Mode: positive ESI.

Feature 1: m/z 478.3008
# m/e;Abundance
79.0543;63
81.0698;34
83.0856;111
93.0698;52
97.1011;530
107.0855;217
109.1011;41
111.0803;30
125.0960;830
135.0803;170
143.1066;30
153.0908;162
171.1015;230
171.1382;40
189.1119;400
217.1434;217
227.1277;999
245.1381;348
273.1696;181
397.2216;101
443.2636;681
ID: Likely formula C23H40O9 ([M+NH4]+, ion C23H44NO9+). Observed at 5.2 min.
Candidates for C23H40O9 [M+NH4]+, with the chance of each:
- 0.08 CCOC(=O)CCCCCCCC(=O)OCC(O)COC(=O)CCCCCCCC(=O)O (in silico)
- 0.06 CCOC(=O)CCCCCCCC(=O)OCC(CO)OC(=O)CCCCCCCC(=O)O (in silico)
- 0.03 CCOC(=O)CCCCCCCC(=O)OC(CO)COC(=O)CCCCCCCC(=O)O (in silico)
- 0.83 something else
Peaks:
- 79.0543 C6H7+
- 83.0856 C6H11+
- 93.0698 C7H9+
- 97.1011 C7H13+
- 107.0855 C8H11+
- 109.1011 C8H13+
- 153.0908 C9H13O2+
- 171.1015 C9H15O3+
- 189.1119 C9H17O4+
- 217.1434 C11H21O4+
- 227.1277 C12H19O4+
- 245.1381 C12H21O5+
- 273.1696 C14H25O5+
- 397.2216 C21H33O7+
- 443.2636 C23H39O8+

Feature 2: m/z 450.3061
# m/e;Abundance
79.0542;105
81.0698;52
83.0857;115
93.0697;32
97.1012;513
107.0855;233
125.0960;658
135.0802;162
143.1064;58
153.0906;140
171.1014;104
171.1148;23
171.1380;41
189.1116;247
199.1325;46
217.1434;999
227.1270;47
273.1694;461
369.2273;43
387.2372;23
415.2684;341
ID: Composition C22H44NO8+; not identified further. Observed at 5.0 min.
Peaks:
- 79.0542 C6H7+
- 81.0698 C6H9+
- 83.0857 C6H11+
- 97.1012 C7H13+
- 107.0855 C8H11+
- 143.1064 C8H15O2+
- 153.0906 C9H13O2+
- 171.1014 C9H15O3+
- 171.1380 C10H19O2+
- 189.1116 C9H17O4+
- 199.1325 C11H19O3+
- 217.1434 C11H21O4+
- 227.1270 C12H19O4+
- 273.1694 C14H25O5+
- 369.2273 C20H33O6+
- 415.2684 C22H39O7+

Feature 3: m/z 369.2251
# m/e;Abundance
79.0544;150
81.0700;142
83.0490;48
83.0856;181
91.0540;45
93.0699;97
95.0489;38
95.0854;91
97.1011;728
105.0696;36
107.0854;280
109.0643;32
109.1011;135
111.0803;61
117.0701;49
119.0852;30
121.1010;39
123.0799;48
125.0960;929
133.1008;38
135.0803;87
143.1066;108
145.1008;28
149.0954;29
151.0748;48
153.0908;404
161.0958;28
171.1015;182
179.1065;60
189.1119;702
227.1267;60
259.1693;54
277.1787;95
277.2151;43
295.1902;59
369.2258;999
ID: Composition C20H33O6+; not identified further. Observed at 5.2 min.
Peaks:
- 79.0544 C6H7+
- 81.0700 C6H9+
- 83.0490 C5H7O+
- 83.0856 C6H11+
- 91.0540 C7H7+
- 93.0699 C7H9+
- 95.0489 C6H7O+
- 95.0854 C7H11+
- 97.1011 C7H13+
- 107.0854 C8H11+
- 109.1011 C8H13+
- 111.0803 C7H11O+
- 117.0701 C9H9+
- 133.1008 C10H13+
- 143.1066 C8H15O2+
- 151.0748 C9H11O2+
- 153.0908 C9H13O2+
- 171.1015 C9H15O3+
- 179.1065 C11H15O2+
- 189.1119 C9H17O4+
- 227.1267 C12H19O4+
- 259.1693 C17H23O2+
- 277.1787 C17H25O3+
- 277.2151 C18H29O2+
- 295.1902 C17H27O4+
- 369.2258 precursor

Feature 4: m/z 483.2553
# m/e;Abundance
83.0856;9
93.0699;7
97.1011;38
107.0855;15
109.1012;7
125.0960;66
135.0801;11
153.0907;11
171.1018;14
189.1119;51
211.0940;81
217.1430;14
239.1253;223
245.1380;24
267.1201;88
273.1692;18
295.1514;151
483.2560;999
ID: Likely formula C23H40O9 ([M+Na]+, ion C23H40NaO9+). Class: Glycerolipids. Observed at 5.1 min.
Candidates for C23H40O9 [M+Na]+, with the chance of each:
- 0.07 CCOC(=O)CCCCCCCC(=O)OCC(CO)OC(=O)CCCCCCCC(=O)O (in silico)
- 0.03 CCOC(=O)CCCCCCCC(=O)OCC(O)COC(=O)CCCCCCCC(=O)O (in silico)
- 0.90 something else
Peaks:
- 83.0856 C6H11+
- 97.1011 C7H13+
- 107.0855 C8H11+
- 153.0907 C9H13O2+
- 171.1018 C9H15O3+
- 189.1119 C9H17O4+
- 211.0940 C9H16NaO4+
- 217.1430 C11H21O4+
- 239.1253 C11H20NaO4+
- 245.1380 C12H21O5+
- 267.1201 C12H20NaO5+
- 273.1692 C14H25O5+
- 295.1514 C14H24NaO5+
- 483.2560 precursor

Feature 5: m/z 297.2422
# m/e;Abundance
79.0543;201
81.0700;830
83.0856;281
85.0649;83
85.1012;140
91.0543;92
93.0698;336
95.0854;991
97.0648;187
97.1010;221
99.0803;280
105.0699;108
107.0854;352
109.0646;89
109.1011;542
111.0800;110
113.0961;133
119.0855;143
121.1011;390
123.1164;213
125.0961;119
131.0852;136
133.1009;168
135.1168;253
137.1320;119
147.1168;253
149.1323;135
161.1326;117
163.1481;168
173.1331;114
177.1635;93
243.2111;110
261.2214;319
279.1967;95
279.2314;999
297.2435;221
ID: Composition C18H33O3+; not identified further. Observed at 5.2 min.
Peaks:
- 79.0543 C6H7+
- 81.0700 C6H9+
- 83.0856 C6H11+
- 85.0649 C5H9O+
- 85.1012 C6H13+
- 91.0543 C7H7+
- 93.0698 C7H9+
- 95.0854 C7H11+
- 97.0648 C6H9O+
- 97.1010 C7H13+
- 99.0803 C6H11O+
- 105.0699 C8H9+
- 107.0854 C8H11+
- 109.0646 C7H9O+
- 109.1011 C8H13+
- 111.0800 C7H11O+
- 113.0961 C7H13O+
- 119.0855 C9H11+
- 123.1164 C9H15+
- 131.0852 C10H11+
- 133.1009 C10H13+
- 135.1168 C10H15+
- 137.1320 C10H17+
- 147.1168 C11H15+
- 149.1323 C11H17+
- 161.1326 C12H17+
- 163.1481 C12H19+
- 177.1635 C13H21+
- 243.2111 C18H27+
- 261.2214 C18H29O+
- 279.2314 C18H31O2+
- 297.2435 precursor

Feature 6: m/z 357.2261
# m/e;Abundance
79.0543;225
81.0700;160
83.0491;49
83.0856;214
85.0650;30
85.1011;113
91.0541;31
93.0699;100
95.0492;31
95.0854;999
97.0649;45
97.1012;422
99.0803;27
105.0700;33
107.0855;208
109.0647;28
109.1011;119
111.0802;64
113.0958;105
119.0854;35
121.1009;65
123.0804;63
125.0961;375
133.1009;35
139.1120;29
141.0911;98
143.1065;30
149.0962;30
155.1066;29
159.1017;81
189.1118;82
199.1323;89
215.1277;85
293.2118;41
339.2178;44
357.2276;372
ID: Likely formula C19H32O6 ([M+H]+, ion C19H33O6+). Observed at 5.2 min.
Peaks:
- 79.0543 C6H7+
- 81.0700 C6H9+
- 83.0491 C5H7O+
- 83.0856 C6H11+
- 85.1011 C6H13+
- 93.0699 C7H9+
- 95.0854 C7H11+
- 97.0649 C6H9O+
- 97.1012 C7H13+
- 107.0855 C8H11+
- 109.1011 C8H13+
- 111.0802 C7H11O+
- 113.0958 C7H13O+
- 141.0911 C8H13O2+
- 159.1017 C8H15O3+
- 189.1118 C9H17O4+
- 199.1323 C11H19O3+
- 215.1277 C11H19O4+
- 293.2118 C18H29O3+
- 357.2276 precursor

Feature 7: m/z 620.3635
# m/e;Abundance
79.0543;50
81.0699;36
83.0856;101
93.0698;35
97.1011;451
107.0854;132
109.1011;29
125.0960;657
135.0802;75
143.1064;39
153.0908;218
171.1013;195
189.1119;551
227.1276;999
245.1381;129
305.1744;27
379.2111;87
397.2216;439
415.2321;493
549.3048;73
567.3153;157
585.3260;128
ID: Best ion formula, uncertain: C30H54NO12+. Observed at 5.2 min.
Peaks:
- 79.0543 C6H7+
- 83.0856 C6H11+
- 97.1011 C7H13+
- 107.0854 C8H11+
- 153.0908 C9H13O2+
- 171.1013 C9H15O3+
- 189.1119 C9H17O4+
- 227.1276 C12H19O4+
- 245.1381 C12H21O5+
- 397.2216 C21H33O7+
- 415.2321 C21H35O8+
- 549.3048 C30H45O9+
- 567.3153 C30H47O10+
- 585.3260 C30H49O11+

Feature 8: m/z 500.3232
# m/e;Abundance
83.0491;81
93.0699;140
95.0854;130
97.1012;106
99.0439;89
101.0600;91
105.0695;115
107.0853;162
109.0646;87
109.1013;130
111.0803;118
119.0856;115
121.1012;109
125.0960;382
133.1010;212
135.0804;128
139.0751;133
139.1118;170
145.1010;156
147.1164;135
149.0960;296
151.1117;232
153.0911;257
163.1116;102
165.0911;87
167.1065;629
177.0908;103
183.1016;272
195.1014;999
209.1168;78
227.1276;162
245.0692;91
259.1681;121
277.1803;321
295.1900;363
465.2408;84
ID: Likely formula C26H42O8 ([M+NH4]+, ion C26H46NO8+). Observed at 5.2 min.
Peaks:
- 83.0491 C5H7O+
- 93.0699 C7H9+
- 95.0854 C7H11+
- 97.1012 C7H13+
- 99.0439 C5H7O2+
- 101.0600 C5H9O2+
- 105.0695 C8H9+
- 107.0853 C8H11+
- 109.0646 C7H9O+
- 109.1013 C8H13+
- 111.0803 C7H11O+
- 119.0856 C9H11+
- 133.1010 C10H13+
- 139.0751 C8H11O2+
- 139.1118 C9H15O+
- 145.1010 C11H13+
- 147.1164 C11H15+
- 149.0960 C10H13O+
- 151.1117 C10H15O+
- 153.0911 C9H13O2+
- 163.1116 C11H15O+
- 165.0911 C10H13O2+
- 167.1065 C10H15O2+
- 177.0908 C11H13O2+
- 183.1016 C10H15O3+
- 195.1014 C11H15O3+
- 209.1168 C12H17O3+
- 227.1276 C12H19O4+
- 259.1681 C17H23O2+
- 277.1803 C17H25O3+
- 295.1900 C17H27O4+

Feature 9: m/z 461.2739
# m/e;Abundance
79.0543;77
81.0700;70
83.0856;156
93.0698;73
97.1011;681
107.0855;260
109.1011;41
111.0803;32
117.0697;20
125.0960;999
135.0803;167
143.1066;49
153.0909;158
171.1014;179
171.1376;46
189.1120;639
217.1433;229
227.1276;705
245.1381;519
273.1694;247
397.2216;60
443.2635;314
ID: Likely formula C23H40O9 ([M+H]+, ion C23H41O9+). Class: Glycerolipids. Observed at 5.1 min.
Peaks:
- 79.0543 C6H7+
- 81.0700 C6H9+
- 83.0856 C6H11+
- 93.0698 C7H9+
- 97.1011 C7H13+
- 107.0855 C8H11+
- 109.1011 C8H13+
- 143.1066 C8H15O2+
- 153.0909 C9H13O2+
- 171.1014 C9H15O3+
- 171.1376 C10H19O2+
- 189.1120 C9H17O4+
- 217.1433 C11H21O4+
- 227.1276 C12H19O4+
- 245.1381 C12H21O5+
- 273.1694 C14H25O5+
- 397.2216 C21H33O7+
- 443.2635 C23H39O8+

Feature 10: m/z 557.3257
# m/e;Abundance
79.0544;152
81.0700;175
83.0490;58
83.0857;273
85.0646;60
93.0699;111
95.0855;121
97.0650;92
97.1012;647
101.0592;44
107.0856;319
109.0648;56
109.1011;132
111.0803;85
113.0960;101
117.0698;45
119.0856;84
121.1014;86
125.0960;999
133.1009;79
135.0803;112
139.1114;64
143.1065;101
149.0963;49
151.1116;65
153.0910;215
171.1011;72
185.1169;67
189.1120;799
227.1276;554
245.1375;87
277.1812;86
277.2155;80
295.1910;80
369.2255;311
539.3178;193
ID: Formula only (level 4): ion C36H45O5+; adduct uncertain. Observed at 5.1 min.
Peaks:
- 79.0544 C6H7+
- 81.0700 C6H9+
- 83.0490 C5H7O+
- 83.0857 C6H11+
- 85.0646 C5H9O+
- 93.0699 C7H9+
- 95.0855 C7H11+
- 97.0650 C6H9O+
- 97.1012 C7H13+
- 101.0592 C5H9O2+
- 107.0856 C8H11+
- 109.0648 C7H9O+
- 109.1011 C8H13+
- 111.0803 C7H11O+
- 113.0960 C7H13O+
- 117.0698 C9H9+
- 119.0856 C9H11+
- 133.1009 C10H13+
- 139.1114 C9H15O+
- 143.1065 C8H15O2+
- 149.0963 C10H13O+
- 151.1116 C10H15O+
- 153.0910 C9H13O2+
- 171.1011 C9H15O3+
- 185.1169 C10H17O3+
- 189.1120 C9H17O4+
- 227.1276 C12H19O4+
- 245.1375 C12H21O5+
- 277.2155 C18H29O2+
- 295.1910 C17H27O4+

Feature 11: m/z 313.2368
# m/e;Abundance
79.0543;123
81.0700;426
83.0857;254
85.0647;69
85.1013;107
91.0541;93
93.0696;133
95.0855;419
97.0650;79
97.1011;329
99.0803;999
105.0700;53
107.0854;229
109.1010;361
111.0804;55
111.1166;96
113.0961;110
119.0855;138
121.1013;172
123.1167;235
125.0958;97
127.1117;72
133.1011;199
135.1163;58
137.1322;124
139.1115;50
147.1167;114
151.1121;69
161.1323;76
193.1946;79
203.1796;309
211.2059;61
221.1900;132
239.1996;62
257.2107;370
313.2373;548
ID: Composition C18H33O4+; not identified further. Observed at 5.2 min.
Peaks:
- 79.0543 C6H7+
- 81.0700 C6H9+
- 83.0857 C6H11+
- 85.0647 C5H9O+
- 85.1013 C6H13+
- 91.0541 C7H7+
- 93.0696 C7H9+
- 95.0855 C7H11+
- 97.0650 C6H9O+
- 97.1011 C7H13+
- 99.0803 C6H11O+
- 105.0700 C8H9+
- 107.0854 C8H11+
- 109.1010 C8H13+
- 111.0804 C7H11O+
- 111.1166 C8H15+
- 113.0961 C7H13O+
- 119.0855 C9H11+
- 123.1167 C9H15+
- 127.1117 C8H15O+
- 133.1011 C10H13+
- 135.1163 C10H15+
- 137.1322 C10H17+
- 139.1115 C9H15O+
- 147.1167 C11H15+
- 151.1121 C10H15O+
- 161.1323 C12H17+
- 193.1946 C14H25+
- 203.1796 C15H23+
- 211.2059 C14H27O+
- 221.1900 C15H25O+
- 239.1996 C15H27O2+
- 257.2107 C15H29O3+
- 313.2373 precursor

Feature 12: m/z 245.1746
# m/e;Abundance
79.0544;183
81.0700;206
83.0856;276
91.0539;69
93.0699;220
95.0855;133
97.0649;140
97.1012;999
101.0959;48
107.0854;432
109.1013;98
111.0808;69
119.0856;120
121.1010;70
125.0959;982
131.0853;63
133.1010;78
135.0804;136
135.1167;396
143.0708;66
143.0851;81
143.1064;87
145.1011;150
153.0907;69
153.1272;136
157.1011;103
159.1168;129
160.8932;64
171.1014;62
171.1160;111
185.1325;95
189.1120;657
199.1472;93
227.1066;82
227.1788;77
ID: Likely formula C13H24O4 ([M+H]+, ion C13H25O4+). Observed at 5.1 min.
Peaks:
- 79.0544 C6H7+
- 81.0700 C6H9+
- 83.0856 C6H11+
- 91.0539 C7H7+
- 93.0699 C7H9+
- 95.0855 C7H11+
- 97.0649 C6H9O+
- 97.1012 C7H13+
- 101.0959 C6H13O+
- 107.0854 C8H11+
- 109.1013 C8H13+
- 111.0808 C7H11O+
- 119.0856 C9H11+
- 131.0853 C10H11+
- 133.1010 C10H13+
- 135.1167 C10H15+
- 143.0708 C7H11O3+
- 143.0851 C11H11+
- 143.1064 C8H15O2+
- 145.1011 C11H13+
- 153.1272 C10H17O+
- 157.1011 C12H13+
- 159.1168 C12H15+
- 171.1014 C9H15O3+
- 189.1120 C9H17O4+

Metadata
Source given for the study: Homo sapiens
Mass spectrometer: Q Exactive
Study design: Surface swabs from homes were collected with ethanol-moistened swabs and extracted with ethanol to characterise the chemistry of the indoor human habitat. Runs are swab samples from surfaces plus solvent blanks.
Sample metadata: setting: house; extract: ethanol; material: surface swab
Project: Homechem LCMS data
MassIVE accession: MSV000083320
